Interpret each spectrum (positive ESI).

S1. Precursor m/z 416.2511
(70.0654 19) [C4H8N+] | (72.0809 30) [C4H10N+] |
(75.0555 7) [C2H7N2O+] | (84.0808 7) [C5H10N+] |
(86.0965 100) [C5H12N+] | (102.0547 4) [C4H8NO2+] |
(110.0712 9) [C5H8N3+] | (120.0437 6) [C7H6NO+] |
(133.0607 18) [C4H9N2O3+] | (143.1171 8) [C7H15N2O+] |
(156.0763 5) [C6H10N3O2+] | (169.0612 5) [C7H9N2O3+] |
(171.1125 4) | (186.0873 21) [C7H12N3O3+] |
(207.1125 5) [C11H15N2O2+]
Best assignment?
C18H34N5O6+; most likely C18H33N5O6 as [M+H]+. No structure assigned. tR 128 s.

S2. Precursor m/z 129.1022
(55.0547 7) [C4H7+ (loss of C2H6N2O)] | (55.9349 15) |
(70.9422 7) | (72.0810 100) [C4H10N+ (loss of C2H3NO)] |
(84.0444 25) [C4H6NO+ (loss of C2H7N)] | (84.0808 43) [C5H10N+ (loss of CH3NO)] |
(88.9525 5) | (88.9685 6) |
(97.0076 7) | (129.1022 15) [C6H13N2O+ (precursor)]
What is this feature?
The ion is C6H13N2O+. tR 129 s.

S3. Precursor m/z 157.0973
(55.0547 3) | (72.0810 100) [C4H10N+ (loss of C3H3NO2)] |
(86.0601 3) | (86.0964 6) [C5H12N+ (loss of C2HNO2)] |
(97.0283 20) [C5H5O2+ (loss of C2H8N2)] | (114.0549 7) [C5H8NO2+ (loss of C2H5N)] |
(115.9640 5) | (129.0658 4) [C5H9N2O2+ (loss of C2H4)] |
(129.1020 30) [C6H13N2O+ (loss of CO)]
What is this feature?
The ion is C7H13N2O2+. tR 130 s.

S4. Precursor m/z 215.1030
(70.0654 61) [C4H8N+] | (72.0810 100) [C4H10N+] |
(74.0603 9) [C3H8NO+] | (84.9598 11) |
(86.0966 34) [C5H12N+] | (88.0394 12) [C3H6NO2+] |
(124.0757 4) | (127.0865 24) [C6H11N2O+ (loss of C3H4O3)] |
(128.0702 4) | (142.0861 32) [C7H12NO2+ (loss of C2H3NO2)] |
(157.0262 5) | (158.9277 5) |
(169.0975 6) [C8H13N2O2+ (loss of CH2O2)] | (170.0809 4) [C8H12NO3+ (loss of CH3NO)] |
(176.9390 9) | (187.1077 55) [C8H15N2O3+ (loss of CO)] |
(187.1438 6) | (204.9338 4)
What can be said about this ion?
The ion is C9H15N2O4+. Likely class: Carboxylic acids and derivatives. tR 135 s.

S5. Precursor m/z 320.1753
(55.0548 6) [C4H7+] | (60.0449 78) [C2H6NO+] |
(70.0654 100) [C4H8N+] | (72.0811 70) [C4H10N+] |
(84.0809 13) [C5H10N+] | (86.0965 39) [C5H12N+] |
(89.9122 7) | (110.0715 37) [C5H8N3+] |
(120.0806 9) [C8H10N+] | (127.0866 69) [C6H11N2O+] |
(129.1018 8) [C6H13N2O+] | (149.1163 7) |
(155.0812 31) | (157.1089 12) |
(225.0985 10) | (233.1293 9) |
(272.9907 7) | (292.1774 46)
What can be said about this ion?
C20H22N3O+ fits the precursor and fragments; [M+H]+ of C20H21N3O. Structure not assigned. tR 137 s.

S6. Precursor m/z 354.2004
(70.0657 2) | (72.0813 3) [C4H10N+] |
(84.0446 3) [C4H6NO+] | (84.0810 6) [C5H10N+] |
(86.0966 12) [C5H12N+] | (110.0715 4) [C5H8N3+] |
(120.0806 10) [C8H10N+] | (129.1025 3) [C6H13N2O+] |
(142.0477 16) [C4H9NNaO3+] | (152.0318 5) [C5H7NNaO3+] |
(154.0844 3) [C6H13NNaO2+] | (156.1224 2) |
(197.0901 5) [C7H14N2NaO3+] | (223.1061 3) [C9H16N2NaO3+] |
(241.1157 60) [C9H18N2NaO4+] | (242.1187 3) |
(310.1748 3) | (354.2002 100) [C15H29N3NaO5+ (precursor)]
Which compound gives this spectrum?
C15H29N3NaO5+; most likely C15H29N3O5 as [M+Na]+. No structure assigned. tR 143 s.
Candidates for C15H29N3O5 [M+Na]+, with the chance of each: Val-Thr-Ile, CCC(C)C(NC(=O)C(NC(=O)C(N)C(C)C)C(C)O)C(=O)O 0.11; Val-Thr-Leu, CC(C)CC(NC(=O)C(NC(=O)C(N)C(C)C)C(C)O)C(=O)O 0.03; something else 0.86

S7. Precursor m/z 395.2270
(70.0657 11) [C4H8N+] | (72.0810 7) [C4H10N+] |
(81.0528 3) | (86.0965 28) [C5H12N+] |
(96.8689 3) | (120.0806 5) [C8H10N+] |
(124.9464 3) | (136.0767 4) |
(169.0583 26) [C5H10N2NaO3+] | (225.2711 4) |
(236.1371 4) [C10H19N3NaO2+] | (264.1335 5) |
(273.7924 4) | (282.1418 77) [C11H21N3NaO4+] |
(314.8727 4) | (395.2268 100) [C17H32N4NaO5+ (precursor)]
Identity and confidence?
C17H32N4NaO5+; most likely C17H32N4O5 as [M+Na]+. No structure assigned. tR 163 s.

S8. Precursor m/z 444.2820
(70.0655 19) [C4H8N+] | (72.0811 100) [C4H10N+] |
(84.0810 6) [C5H10N+] | (86.0965 76) [C5H12N+] |
(129.1020 7) [C6H13N2O+] | (136.0756 6) [C8H10NO+] |
(141.1020 6) [C7H13N2O+] | (155.0819 7) [C7H11N2O2+] |
(169.0970 17) [C8H13N2O2+] | (173.0923 6) [C7H13N2O3+] |
(186.1237 80) [C8H16N3O2+] | (201.0870 22) [C8H13N2O4+] |
(214.1185 57) [C9H16N3O3+] | (231.1706 20) [C11H23N2O3+] |
(244.1666 5) | (245.1861 14) [C12H25N2O3+] |
(268.1665 6) | (313.1870 21) [C14H25N4O4+]
Which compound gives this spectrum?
C20H38N5O6+; most likely C20H37N5O6 as [M+H]+. No structure assigned. tR 165 s.

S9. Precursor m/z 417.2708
(69.0704 3) | (70.0654 23) [C4H8N+] |
(72.0809 24) [C4H10N+] | (74.0607 4) |
(84.0449 3) | (84.0809 6) [C5H10N+] |
(86.0965 100) [C5H12N+] | (120.0810 6) [C8H10N+] |
(129.1026 4) | (132.1016 3) |
(145.0977 5) [C6H13N2O2+] | (159.1135 6) [C7H15N2O2+] |
(173.0925 7) [C7H13N2O3+] | (229.1548 15) [C11H21N2O3+] |
(231.1705 4) [C11H23N2O3+] | (245.1852 4) [C12H25N2O3+] |
(356.8578 3)
Which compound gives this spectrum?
C19H37N4O6+; most likely C19H36N4O6 as [M+H]+. No structure assigned. tR 166 s.
Candidates for C19H36N4O6 [M+H]+, with the chance of each: CCC(C)C(NC(=O)C(CC(C)C)NC(=O)C(NC(=O)C(C)N)C(C)O)C(=O)O (in silico) 0.07; CCC(C)C(NC(=O)C(NC(=O)C(C)N)C(C)O)C(=O)NC(CC(C)C)C(=O)O (in silico) 0.04; CCC(C)C(NC(=O)C(NC(=O)C(NC(=O)C(C)N)C(C)O)C(C)CC)C(=O)O (in silico) 0.03; something else 0.86

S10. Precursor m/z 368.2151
(70.0654 11) [C4H8N+] | (72.0812 6) [C4H10N+] |
(84.0454 4) [C4H6NO+] | (84.0808 9) [C5H10N+] |
(86.0966 29) [C5H12N+] | (110.0711 10) [C5H8N3+] |
(120.0809 8) [C8H10N+] | (127.0865 7) [C6H11N2O+] |
(136.0761 6) [C8H10NO+] | (142.0475 16) [C4H9NNaO3+] |
(175.0907 7) | (211.1062 7) [C8H16N2NaO3+] |
(255.1310 58) [C10H20N2NaO4+] | (261.0977 4) |
(350.2090 5) | (368.2151 100) [C16H31N3NaO5+ (precursor)]
What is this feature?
C16H31N3NaO5+; most likely C16H31N3O5 as [M+Na]+. No structure assigned. tR 166 s.

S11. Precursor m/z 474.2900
(70.0657 21) [C4H8N+] | (72.0811 35) [C4H10N+] |
(74.0603 6) [C3H8NO+] | (84.0812 8) [C5H10N+] |
(86.0965 100) [C5H12N+] | (102.0553 5) [C4H8NO2+] |
(129.1028 12) [C6H13N2O+] | (132.1020 7) [C6H14NO2+] |
(141.0662 16) [C6H9N2O2+] | (143.1177 5) [C7H15N2O+] |
(157.1341 16) [C8H17N2O+] | (159.0771 6) [C6H11N2O3+] |
(167.0815 4) | (171.0771 4) |
(212.1027 46) [C9H14N3O3+] | (230.0774 4) [C8H12N3O5+] |
(230.1146 15) | (315.2035 16) [C14H27N4O4+]
Best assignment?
C21H40N5O7+; most likely C21H39N5O7 as [M+H]+. No structure assigned. tR 167 s.

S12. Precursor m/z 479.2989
(68.0245 4) | (70.0655 34) [C4H8N+] |
(72.0810 16) [C4H10N+] | (86.0965 100) [C5H12N+] |
(110.0715 38) [C5H8N3+] | (120.0809 28) [C8H10N+] |
(156.0769 82) [C6H10N3O2+] | (166.0618 4) |
(173.1296 5) | (199.1803 17) [C11H23N2O+] |
(203.1404 4) | (235.1191 72) [C11H15N4O2+] |
(253.1293 88) [C11H17N4O3+] | (277.1192 6) [C14H17N2O4+] |
(417.2736 5)
Which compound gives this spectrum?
C23H39N6O5+; most likely C23H38N6O5 as [M+H]+. No structure assigned. tR 173 s.
Candidates for C23H38N6O5 [M+H]+, with the chance of each: CC(C)CC(N)C(=O)NC(CC(C)C)C(=O)N1CCCC1C(=O)NC(Cc1cnc[nH]1)C(=O)O (in silico) 0.05; CCC(C)C(NC(=O)C(N)CC(C)C)C(=O)N1CCCC1C(=O)NC(Cc1cnc[nH]1)C(=O)O (in silico) 0.05; something else 0.90

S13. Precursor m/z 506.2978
(70.0656 22) [C4H8N+] | (72.0810 42) [C4H10N+] |
(83.0609 8) [C4H7N2+] | (84.0447 26) [C4H6NO+] |
(84.0808 6) [C5H10N+] | (86.0965 100) [C5H12N+] |
(91.1218 6) | (101.0710 40) [C4H9N2O+] |
(120.0809 13) [C8H10N+] | (129.1018 7) [C6H13N2O+] |
(143.0818 9) [C6H11N2O2+] | (166.0860 23) [C9H12NO2+] |
(185.1650 24) [C10H21N2O+] | (213.1606 13) [C11H21N2O2+] |
(231.1132 11) [C13H15N2O2+] | (276.1342 53) [C14H18N3O3+] |
(277.1185 36) [C14H17N2O4+] | (294.1446 22) [C14H20N3O4+]
Annotation?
C25H40N5O6+; most likely C25H39N5O6 as [M+H]+. No structure assigned. Likely class: Polypeptides. tR 178 s.
Candidates for C25H39N5O6 [M+H]+, with the chance of each: CCC(C)C(N)C(=O)NC(C(=O)NC(CCC(N)=O)C(=O)NC(Cc1ccccc1)C(=O)O)C(C)C (in silico) 0.20; something else 0.80

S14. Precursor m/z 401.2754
(70.0654 19) [C4H8N+] | (72.0810 78) [C4H10N+] |
(86.0965 100) [C5H12N+] | (89.1075 4) [C4H13N2+] |
(90.0553 3) | (129.1021 18) [C6H13N2O+] |
(143.1180 3) | (157.0974 8) [C7H13N2O2+] |
(171.1128 17) [C8H15N2O2+] | (185.1654 29) [C10H21N2O+] |
(189.1241 6) [C8H17N2O3+] | (201.1239 4) |
(213.1597 13) [C11H21N2O2+] | (225.1599 4) [C12H21N2O2+] |
(231.1708 7) [C11H23N2O3+] | (270.1806 8) [C13H24N3O3+]
What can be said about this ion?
C19H37N4O5+; most likely C19H36N4O5 as [M+H]+. No structure assigned. tR 180 s.

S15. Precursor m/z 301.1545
(70.0654 4) | (74.0238 15) [C2H4NO2+] |
(86.0965 33) [C5H12N+] | (112.0757 3) |
(130.0651 35) [C9H8N+] | (130.0863 9) [C6H12NO2+] |
(144.0807 100) [C10H10N+] | (145.0841 3) |
(170.0600 37) [C11H8NO+] | (301.1550 28) [C17H21N2O3+ (precursor)]
Which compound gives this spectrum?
The ion is C17H21N2O3+. tR 182 s.

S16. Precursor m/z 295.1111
(58.9292 4) | (72.9891 4) |
(84.0810 8) [C5H10N+] | (85.0108 34) [C4H5S+] |
(86.0967 9) [C5H12N+] | (102.0371 100) [C4H8NS+] |
(120.0808 88) [C8H10N+] | (136.0760 25) [C8H10NO+] |
(146.0963 11) [C10H12N+] | (166.0867 58) [C9H12NO2+] |
(192.1018 19) [C11H14NO2+] | (206.0643 18) [C11H12NOS+ (loss of C3H7NO2)] |
(295.1107 37) [C14H19N2O3S+ (precursor)]
Best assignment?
C14H19N2O3S+; most likely C14H18N2O3S as [M+H]+. No structure assigned. tR 184 s.

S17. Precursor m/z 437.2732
(72.0812 5) [C4H10N+] | (86.0965 21) [C5H12N+] |
(120.0808 100) [C8H10N+] | (159.0771 9) |
(279.1688 4) [C13H24N2NaO3+] | (324.1887 19) [C14H27N3NaO4+] |
(437.2750 20) [C20H38N4NaO5+ (precursor)]
Annotation?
C20H38N4NaO5+; most likely C20H38N4O5 as [M+Na]+. No structure assigned. Likely class: Polypeptides. Another ion of the same compound would help confirm this. tR 184 s.

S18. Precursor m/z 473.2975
(70.0655 22) [C4H8N+] | (72.0810 44) [C4H10N+] |
(84.0808 5) [C5H10N+] | (86.0965 100) [C5H12N+] |
(102.0552 7) [C4H8NO2+] | (129.1025 13) [C6H13N2O+] |
(132.1014 5) [C6H14NO2+] | (156.1020 3) |
(185.1653 7) [C10H21N2O+] | (197.1286 5) [C10H17N2O2+] |
(201.1239 8) [C9H17N2O3+] | (215.1391 18) [C10H19N2O3+] |
(229.1181 7) [C10H17N2O4+] | (231.1701 13) [C11H23N2O3+] |
(243.1323 26) | (245.1862 13) [C12H25N2O3+] |
(247.1107 4) | (311.0265 4)
What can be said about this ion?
C22H41N4O7+; most likely C22H40N4O7 as [M+H]+. No structure assigned. tR 185 s.

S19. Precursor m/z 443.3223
(50.9135 3) | (69.9426 5) |
(70.0653 5) [C4H8N+] | (72.0810 56) [C4H10N+] |
(86.0964 100) [C5H12N+] | (100.0709 4) |
(171.1491 18) [C9H19N2O+] | (181.1648 5) |
(185.1646 30) [C10H21N2O+] | (199.1441 8) [C10H19N2O2+] |
(213.1593 23) [C11H21N2O2+] | (231.1701 10) [C11H23N2O3+]
Identity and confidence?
C22H43N4O5+; most likely C22H42N4O5 as [M+H]+. No structure assigned. tR 193 s.

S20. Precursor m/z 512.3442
(70.0654 67) [C4H8N+] | (72.0810 9) [C4H10N+] |
(84.0810 6) [C5H10N+] | (86.0965 69) [C5H12N+] |
(120.0810 11) [C8H10N+] | (129.1026 6) [C6H13N2O+] |
(172.9412 5) | (185.1277 7) [C9H17N2O2+] |
(215.1389 100) [C10H19N2O3+] | (299.3361 5)
Best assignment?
C25H46N5O6+; most likely C25H45N5O6 as [M+H]+. No structure assigned. tR 199 s.

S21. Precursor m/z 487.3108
(70.0656 13) [C4H8N+] | (86.0965 100) [C5H12N+] |
(102.0557 6) [C4H8NO2+] | (120.0809 7) [C8H10N+] |
(159.0916 9) [C10H11N2+] | (164.7943 6) |
(197.1278 8) [C10H17N2O2+] | (215.1393 8) [C10H19N2O3+] |
(243.1323 25) | (481.8721 7)
Best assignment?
C23H43N4O7+; most likely C23H42N4O7 as [M+H]+. No structure assigned. tR 199 s.
Candidates for C23H42N4O7 [M+H]+, with the chance of each: CCC(C)C(N)C(=O)NC(CCC(=O)O)C(=O)NC(C(=O)NC(CC(C)C)C(=O)O)C(C)CC (in silico) 0.06; CCC(C)C(N)C(=O)NC(CCC(=O)O)C(=O)NC(C(=O)NC(C(=O)O)C(C)CC)C(C)CC (in silico) 0.05; something else 0.89

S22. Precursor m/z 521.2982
(84.0444 5) [C4H6NO+] | (86.0965 100) [C5H12N+] |
(120.0809 18) [C8H10N+] | (166.0866 21) [C9H12NO2+] |
(199.1805 45) [C11H23N2O+] | (215.1398 8) [C10H19N2O3+] |
(227.1757 24) [C12H23N2O2+] | (231.1129 15) [C13H15N2O2+] |
(277.1176 36) [C14H17N2O4+] | (295.1291 4)
What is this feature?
C26H41N4O7+; most likely C26H40N4O7 as [M+H]+. No structure assigned. tR 203 s.
Candidates for C26H40N4O7 [M+H]+, with the chance of each: CCC(C)C(N)C(=O)NC(C(=O)NC(CCC(=O)O)C(=O)NC(Cc1ccccc1)C(=O)O)C(C)CC (in silico) 0.11; CCC(C)C(N)C(=O)NC(CC(C)C)C(=O)NC(CCC(=O)O)C(=O)NC(Cc1ccccc1)C(=O)O (in silico) 0.04; CCC(C)C(NC(=O)C(N)CC(C)C)C(=O)NC(CCC(=O)O)C(=O)NC(Cc1ccccc1)C(=O)O (in silico) 0.04; something else 0.81

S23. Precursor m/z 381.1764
(72.0811 6) [C4H10N+] | (97.0283 7) [C5H5O2+] |
(114.0547 7) [C5H8NO2+] | (137.0347 38) [C6H5N2O2+] |
(138.0291 7) [C5H4N3O2+] | (144.8152 6) |
(155.0446 9) [C6H7N2O3+] | (157.0612 43) [C6H9N2O3+] |
(180.0392 21) | (213.9396 6) |
(250.0833 7) | (281.7903 7) |
(293.0882 46) [C12H13N4O5+ (loss of C5H12O)] | (321.1562 9) [C15H21N4O4+ (loss of C2H4O2)] |
(363.1651 100) [C17H23N4O5+ (loss of H2O)] | (381.1795 50) [C17H25N4O6+ (precursor)]
What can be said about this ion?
C17H25N4O6+; most likely C17H24N4O6 as [M+H]+. No structure assigned. tR 220 s.

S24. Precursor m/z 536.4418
(65.9369 3) | (72.0810 52) [C4H10N+] |
(86.0965 5) [C5H12N+] | (112.0757 7) [C6H10NO+] |
(164.1725 4) | (394.3108 7) |
(412.3204 9) | (430.3316 5) |
(519.4141 17) [C31H55N2O4+ (loss of NH3)] | (536.4408 100) [C31H58N3O4+ (precursor)]
Identity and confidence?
C31H58N3O4+; most likely C31H57N3O4 as [M+H]+. No structure assigned. Likely class: Steroids and steroid derivatives. tR 225 s.
Candidates for C31H57N3O4 [M+H]+, with the chance of each: CC(CCC(=O)NCCCNCCCCN)C1CCC2C3C(O)C(O)C4CC(O)CCC4(C)C3CCC12C (in silico) 0.10; CC(CCC(=O)NCCCNCCCCN)C1C(O)CC2C3C(O)CC4CC(O)CCC4(C)C3CCC21C (in silico) 0.05; something else 0.85

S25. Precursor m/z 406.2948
(81.0701 3) [C6H9+] | (95.0853 3) [C7H11+] |
(105.0697 3) [C8H9+] | (135.1167 3) [C10H15+] |
(145.1010 3) [C11H13+] | (147.1167 2) [C11H15+] |
(157.1011 3) [C12H13+] | (159.1168 3) [C12H15+] |
(335.2385 2) | (353.2486 5) |
(370.2748 6) [C24H36NO2+ (loss of 2 H2O)] | (388.2846 46) [C24H38NO3+ (loss of H2O)] |
(389.2868 5) | (406.2952 100) [C24H40NO4+ (precursor)]
Annotation?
Level 3: related to the [M+H]+ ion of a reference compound, COC(=O)CCC(C)C1CCC2C3CC(=O)C4CC(O)CCC4(C)C3CCC12C, with +N -CH (+0.9952 Da). Formula C24H39NO4, [M+H]+. The scaffold is a hypothesis. tR 232 s.

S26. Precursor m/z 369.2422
(95.0856 11) [C7H11+] | (119.0855 9) [C9H11+] |
(131.0854 6) [C10H11+] | (145.1012 12) [C11H13+] |
(157.1012 11) [C12H13+] | (185.1318 10) [C14H17+] |
(197.1321 10) [C15H17+] | (199.1486 10) [C15H19+] |
(209.1327 33) [C16H17+] | (227.1434 19) [C16H19O+] |
(243.1375 14) [C16H19O2+] | (315.2114 14) [C24H27+ (loss of 3 H2O)] |
(323.2367 17) | (333.2208 41) [C24H29O+ (loss of 2 H2O)] |
(337.1155 17) | (351.2318 84) [C24H31O2+ (loss of H2O)] |
(352.2350 13) | (369.2428 100) [C24H33O3+ (precursor)]
Best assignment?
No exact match. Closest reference: 6a,12a-Dihydroxylithocholic acid, CC(CCC(=O)O)C1CCC2C3CC(O)C4CC(O)CCC4(C)C3CC(O)C12C ([M+H-2H2O]+ 373.2737), shifted by -4.0313 (-H4). That gives C24H33O3+. The link is tentative. tR 242 s.

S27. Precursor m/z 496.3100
(95.0853 8) [C7H11+] | (98.0600 100) [C5H8NO+] |
(107.0848 4) [C8H11+] | (108.0476 6) [C3H10NOS+] |
(126.0916 6) [C7H12NO+] | (157.1018 5) [C12H13+] |
(159.1165 5) [C12H15+] | (253.1950 5) [C19H25+] |
(307.2413 18) | (325.2526 7) [C23H33O+] |
(335.2349 5) | (396.2892 6) [C26H38NO2+] |
(414.3030 34) [C23H44NO3S+ (loss of C4H2O2)] | (432.3106 77) [C26H42NO4+ (loss of CH4OS)] |
(433.3141 7) | (478.2979 8) [C27H44NO4S+ (loss of H2O)] |
(490.1176 5) | (496.3080 25) [C27H46NO5S+ (precursor)]
Which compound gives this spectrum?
C27H46NO5S+; most likely C27H45NO5S as [M+H]+. No structure assigned. tR 244 s.
Candidates for C27H45NO5S [M+H]+, with the chance of each: CC(CCC(=O)NCCS(C)=O)C1CCC2C3C(O)CC4CC(O)CCC4(C)C3CC(=O)C12C (in silico) 0.14; something else 0.86

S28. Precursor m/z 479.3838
(64.0409 2) | (64.0685 2) |
(70.0654 2) | (72.0811 42) [C4H10N+] |
(85.0013 2) | (89.1074 5) [C4H13N2+] |
(100.0756 2) [C5H10NO+] | (128.1067 3) [C7H14NO+] |
(209.1327 3) [C16H17+] | (213.1640 3) [C16H21+] |
(319.2419 3) | (408.3256 12) [C28H42NO+ (loss of H9NO3)] |
(425.3525 24) [C28H45N2O+ (loss of 3 H2O)] | (443.3623 13) [C28H47N2O2+ (loss of 2 H2O)] |
(461.3717 8) [C28H49N2O3+ (loss of H2O)] | (479.3833 100) [C28H51N2O4+ (precursor)]
Identity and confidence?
C28H50N2O4, [M+H]+: Putrescine-CA or an isomer (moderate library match). CC(CCC(=O)NCCCCN)C1CCC2C3C(O)CC4CC(O)CCC4(C)C3CC(O)C12C. tR 247 s.

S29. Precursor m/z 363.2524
(91.0542 7) [C7H7+] | (105.0694 9) [C8H9+] |
(119.0860 9) [C9H11+] | (121.1015 10) [C9H13+] |
(131.0855 10) [C10H11+] | (133.1014 13) [C10H13+] |
(145.1025 9) | (147.1172 27) [C11H15+] |
(159.1174 46) [C12H15+] | (161.1334 12) [C12H17+] |
(173.1330 10) [C13H17+] | (253.1944 66) [C19H25+] |
(271.2061 35) [C19H27O+ (loss of C3H8O3)] | (299.2393 32) |
(309.2219 12) [C22H29O+ (loss of 3 H2O)] | (327.2329 100) [C22H31O2+ (loss of 2 H2O)] |
(345.2431 44) [C22H33O3+ (loss of H2O)] | (363.2557 14) [C22H35O4+ (precursor)]
What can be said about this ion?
The ion is C22H35O4+. tR 250 s.

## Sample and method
Organism or sample type: Rattus norvegicus
Instrument: Q Exactive
Extract: 50% MeOH
Material: cecum
Setting: site NY
Method: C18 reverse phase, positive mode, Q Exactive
Project: CMI - SEED - Cecum Metabolomics
